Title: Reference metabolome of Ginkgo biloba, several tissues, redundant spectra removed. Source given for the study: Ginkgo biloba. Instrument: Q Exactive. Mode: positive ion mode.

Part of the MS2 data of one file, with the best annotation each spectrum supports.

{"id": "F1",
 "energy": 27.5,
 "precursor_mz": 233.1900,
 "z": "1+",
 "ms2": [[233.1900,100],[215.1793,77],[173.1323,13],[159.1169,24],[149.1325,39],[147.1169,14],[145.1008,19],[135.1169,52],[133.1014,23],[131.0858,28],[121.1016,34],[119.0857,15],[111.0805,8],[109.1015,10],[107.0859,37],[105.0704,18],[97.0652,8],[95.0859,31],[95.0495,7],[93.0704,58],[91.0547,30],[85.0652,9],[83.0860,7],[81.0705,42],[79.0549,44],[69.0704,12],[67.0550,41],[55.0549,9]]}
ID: Composition C16H25O+; not identified further.
Annotated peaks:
55.0549 C4H7+
67.0550 C5H7+
69.0704 C5H9+
79.0549 C6H7+
81.0705 C6H9+
83.0860 C6H11+
85.0652 C5H9O+
91.0547 C7H7+
93.0704 C7H9+
95.0495 C6H7O+
95.0859 C7H11+
97.0652 C6H9O+
105.0704 C8H9+
107.0859 C8H11+
109.1015 C8H13+
111.0805 C7H11O+
119.0857 C9H11+
121.1016 C9H13+
131.0858 C10H11+
133.1014 C10H13+
135.1169 C10H15+
145.1008 C11H13+
147.1169 C11H15+
149.1325 C11H17+
159.1169 C12H15+
173.1323 C13H17+
215.1793 C16H23+
233.1900 precursor

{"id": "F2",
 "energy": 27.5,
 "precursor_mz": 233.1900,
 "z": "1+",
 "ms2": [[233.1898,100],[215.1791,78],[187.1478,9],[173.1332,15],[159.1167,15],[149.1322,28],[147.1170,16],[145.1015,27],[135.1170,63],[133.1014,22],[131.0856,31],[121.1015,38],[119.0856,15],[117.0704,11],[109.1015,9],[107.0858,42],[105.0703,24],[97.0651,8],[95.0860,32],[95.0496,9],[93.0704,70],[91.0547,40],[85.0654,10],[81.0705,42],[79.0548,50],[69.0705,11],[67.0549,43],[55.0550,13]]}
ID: Composition C16H25O+; not identified further.
Annotated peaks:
55.0550 C4H7+
67.0549 C5H7+
69.0705 C5H9+
79.0548 C6H7+
81.0705 C6H9+
85.0654 C5H9O+
91.0547 C7H7+
93.0704 C7H9+
95.0496 C6H7O+
95.0860 C7H11+
97.0651 C6H9O+
105.0703 C8H9+
107.0858 C8H11+
109.1015 C8H13+
117.0704 C9H9+
119.0856 C9H11+
121.1015 C9H13+
131.0856 C10H11+
133.1014 C10H13+
135.1170 C10H15+
145.1015 C11H13+
147.1170 C11H15+
149.1322 C11H17+
159.1167 C12H15+
173.1332 C13H17+
187.1478 C14H19+
215.1791 C16H23+
233.1898 precursor

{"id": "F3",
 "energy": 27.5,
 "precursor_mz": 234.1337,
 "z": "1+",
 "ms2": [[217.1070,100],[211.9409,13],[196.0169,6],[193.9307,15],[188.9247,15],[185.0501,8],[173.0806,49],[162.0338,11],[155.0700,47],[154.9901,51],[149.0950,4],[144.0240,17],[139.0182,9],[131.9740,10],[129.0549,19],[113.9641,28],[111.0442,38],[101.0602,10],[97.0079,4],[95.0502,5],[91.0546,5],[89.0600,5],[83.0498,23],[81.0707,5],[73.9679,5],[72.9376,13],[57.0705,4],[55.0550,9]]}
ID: C10H20NO5+; most likely C10H16O5 as [M+NH4]+. No structure assigned. Likely class: Carboxylic acids and derivatives.
Possible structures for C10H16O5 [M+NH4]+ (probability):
26% Lactone G (AA-DEG), O=C1CCCCC(=O)OCCOCCO1
4% 1,2,7-trioxacyclotridecane-8,13-dione, O=C1CCCCC(=O)OOCCCCO1
70% something else
Annotated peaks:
55.0550 C4H7+
57.0705 C4H9+
81.0707 C6H9+
83.0498 C5H7O+
89.0600 C4H9O2+
91.0546 C7H7+
95.0502 C6H7O+
101.0602 C5H9O2+
111.0442 C6H7O2+
129.0549 C6H9O3+
155.0700 C8H11O3+
173.0806 C8H13O4+
217.1070 C10H17O5+

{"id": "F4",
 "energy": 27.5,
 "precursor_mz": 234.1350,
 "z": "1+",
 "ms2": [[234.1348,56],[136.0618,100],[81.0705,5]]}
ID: C11H16N5O+; most likely C11H15N5O as [M+H]+. No structure assigned. Likely class: Imidazopyrimidines.
Possible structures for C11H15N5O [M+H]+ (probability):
4% 9-(5-ethyloxolan-2-yl)purin-6-amine, CCC1CCC(n2cnc3c(N)ncnc32)O1
4% 9-[(2R,4S,5R)-4,5-dimethyloxolan-2-yl]purin-6-amine, CC1CC(n2cnc3c(N)ncnc32)OC1C
3% 9-[(5R)-3,5-dimethyloxolan-2-yl]purin-6-amine, CC1CC(C)C(n2cnc3c(N)ncnc32)O1
89% something else
Annotated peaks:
81.0705 C6H9+
136.0618 C5H6N5+
234.1348 precursor

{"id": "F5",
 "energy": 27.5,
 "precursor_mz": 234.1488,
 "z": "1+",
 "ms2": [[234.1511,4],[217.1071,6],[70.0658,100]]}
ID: Composition C14H20NO2+; not identified further.
Annotated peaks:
70.0658 C4H8N+
234.1511 precursor

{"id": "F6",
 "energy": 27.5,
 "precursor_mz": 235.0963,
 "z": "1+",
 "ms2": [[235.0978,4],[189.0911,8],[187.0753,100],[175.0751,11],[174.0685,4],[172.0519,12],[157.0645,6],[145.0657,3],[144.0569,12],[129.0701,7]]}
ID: Composition C13H15O4+; not identified further.
Annotated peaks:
129.0701 C10H9+
144.0569 C10H8O+•
157.0645 C11H9O+
172.0519 C11H8O2+•
175.0751 C11H11O2+
187.0753 C12H11O2+
189.0911 C12H13O2+
235.0978 precursor

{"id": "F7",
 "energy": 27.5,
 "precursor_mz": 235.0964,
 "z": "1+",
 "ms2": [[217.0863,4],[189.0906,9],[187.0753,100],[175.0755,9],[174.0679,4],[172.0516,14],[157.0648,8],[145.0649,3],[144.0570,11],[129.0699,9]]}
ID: Composition C13H15O4+; not identified further.
Annotated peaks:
129.0699 C10H9+
144.0570 C10H8O+•
157.0648 C11H9O+
172.0516 C11H8O2+•
175.0755 C11H11O2+
187.0753 C12H11O2+
189.0906 C12H13O2+

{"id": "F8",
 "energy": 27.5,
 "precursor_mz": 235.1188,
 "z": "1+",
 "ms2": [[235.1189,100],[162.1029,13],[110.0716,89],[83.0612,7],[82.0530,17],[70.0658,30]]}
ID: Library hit: Cyclo(his-pro); C11H14N4O2; [M+H]+; O=C1NC(Cc2cnc[nH]2)C(=O)N2CCCC12. A positional isomer or stereoisomer could give the same spectrum. Class: Organic acids and derivatives > Carboxylic acids and derivatives.
Annotated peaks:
70.0658 C4H8N+
83.0612 C4H7N2+
110.0716 C5H8N3+
162.1029 C9H12N3+
235.1189 precursor

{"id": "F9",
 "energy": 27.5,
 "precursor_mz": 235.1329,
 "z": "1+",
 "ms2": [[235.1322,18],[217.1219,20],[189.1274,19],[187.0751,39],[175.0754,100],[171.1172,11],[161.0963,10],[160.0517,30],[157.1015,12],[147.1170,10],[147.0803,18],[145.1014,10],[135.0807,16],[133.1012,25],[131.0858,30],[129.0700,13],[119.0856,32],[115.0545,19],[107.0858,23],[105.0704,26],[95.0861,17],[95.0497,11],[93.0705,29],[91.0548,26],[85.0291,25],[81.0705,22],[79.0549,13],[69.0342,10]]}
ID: C14H19O3+; most likely C14H18O3 as [M+H]+. No structure assigned.
Annotated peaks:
69.0342 C4H5O+
79.0549 C6H7+
81.0705 C6H9+
85.0291 C4H5O2+
91.0548 C7H7+
93.0705 C7H9+
95.0497 C6H7O+
95.0861 C7H11+
105.0704 C8H9+
107.0858 C8H11+
115.0545 C9H7+
119.0856 C9H11+
129.0700 C10H9+
131.0858 C10H11+
133.1012 C10H13+
135.0807 C9H11O+
145.1014 C11H13+
147.0803 C10H11O+
147.1170 C11H15+
157.1015 C12H13+
160.0517 C10H8O2+•
161.0963 C11H13O+
171.1172 C13H15+
175.0754 C11H11O2+
187.0751 C12H11O2+
189.1274 C13H17O+
217.1219 C14H17O2+
235.1322 precursor

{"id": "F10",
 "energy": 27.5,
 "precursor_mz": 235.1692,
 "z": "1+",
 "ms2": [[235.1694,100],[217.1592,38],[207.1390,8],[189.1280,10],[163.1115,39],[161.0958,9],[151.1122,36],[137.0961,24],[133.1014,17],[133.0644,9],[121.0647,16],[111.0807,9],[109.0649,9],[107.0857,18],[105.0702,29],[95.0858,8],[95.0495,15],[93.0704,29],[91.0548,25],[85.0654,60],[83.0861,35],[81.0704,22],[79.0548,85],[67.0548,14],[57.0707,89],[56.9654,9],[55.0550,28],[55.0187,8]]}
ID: Composition C15H23O2+; not identified further.
Annotated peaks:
55.0187 C3H3O+
55.0550 C4H7+
57.0707 C4H9+
67.0548 C5H7+
79.0548 C6H7+
81.0704 C6H9+
83.0861 C6H11+
85.0654 C5H9O+
91.0548 C7H7+
93.0704 C7H9+
95.0495 C6H7O+
95.0858 C7H11+
105.0702 C8H9+
107.0857 C8H11+
109.0649 C7H9O+
111.0807 C7H11O+
121.0647 C8H9O+
133.0644 C9H9O+
133.1014 C10H13+
137.0961 C9H13O+
151.1122 C10H15O+
161.0958 C11H13O+
163.1115 C11H15O+
189.1280 C13H17O+
207.1390 C13H19O2+
217.1592 C15H21O+
235.1694 precursor

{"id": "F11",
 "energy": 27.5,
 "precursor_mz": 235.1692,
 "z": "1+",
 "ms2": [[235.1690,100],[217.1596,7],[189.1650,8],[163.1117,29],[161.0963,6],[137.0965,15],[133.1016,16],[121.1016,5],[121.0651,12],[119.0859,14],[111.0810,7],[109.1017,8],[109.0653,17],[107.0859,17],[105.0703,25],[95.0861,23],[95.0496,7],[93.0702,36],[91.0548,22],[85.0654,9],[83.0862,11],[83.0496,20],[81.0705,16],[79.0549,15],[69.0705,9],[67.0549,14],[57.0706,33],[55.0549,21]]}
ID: Composition C15H23O2+; not identified further.
Annotated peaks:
55.0549 C4H7+
57.0706 C4H9+
67.0549 C5H7+
69.0705 C5H9+
79.0549 C6H7+
81.0705 C6H9+
83.0496 C5H7O+
83.0862 C6H11+
85.0654 C5H9O+
91.0548 C7H7+
93.0702 C7H9+
95.0496 C6H7O+
95.0861 C7H11+
105.0703 C8H9+
107.0859 C8H11+
109.0653 C7H9O+
109.1017 C8H13+
111.0810 C7H11O+
119.0859 C9H11+
121.0651 C8H9O+
121.1016 C9H13+
133.1016 C10H13+
137.0965 C9H13O+
161.0963 C11H13O+
163.1117 C11H15O+
189.1650 C14H21+
217.1596 C15H21O+
235.1690 precursor

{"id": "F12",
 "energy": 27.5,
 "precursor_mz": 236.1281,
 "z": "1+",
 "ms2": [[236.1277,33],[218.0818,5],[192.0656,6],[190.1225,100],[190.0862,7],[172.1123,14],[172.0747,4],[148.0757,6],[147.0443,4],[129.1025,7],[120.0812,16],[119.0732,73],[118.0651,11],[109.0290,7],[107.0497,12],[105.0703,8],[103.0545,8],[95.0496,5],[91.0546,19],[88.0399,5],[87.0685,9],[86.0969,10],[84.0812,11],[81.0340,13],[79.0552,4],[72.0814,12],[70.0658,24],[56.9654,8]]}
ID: C13H18NO3+; most likely C13H17NO3 as [M+H]+. No structure assigned. Likely class: Carboxylic acids and derivatives.
Possible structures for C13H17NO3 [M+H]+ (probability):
19% CC(=O)C(C)NC(Cc1ccccc1)C(=O)O (in silico)
81% something else
Annotated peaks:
70.0658 C4H8N+
72.0814 C4H10N+
79.0552 C6H7+
81.0340 C5H5O+
84.0812 C5H10N+
86.0969 C5H12N+
88.0399 C3H6NO2+
91.0546 C7H7+
95.0496 C6H7O+
103.0545 C8H7+
105.0703 C8H9+
107.0497 C7H7O+
109.0290 C6H5O2+
118.0651 C8H8N+
119.0732 C8H9N+•
120.0812 C8H10N+
147.0443 C9H7O2+
148.0757 C9H10NO+
172.1123 C12H14N+
190.0862 C11H12NO2+
190.1225 C12H16NO+
192.0656 C10H10NO3+
236.1277 precursor
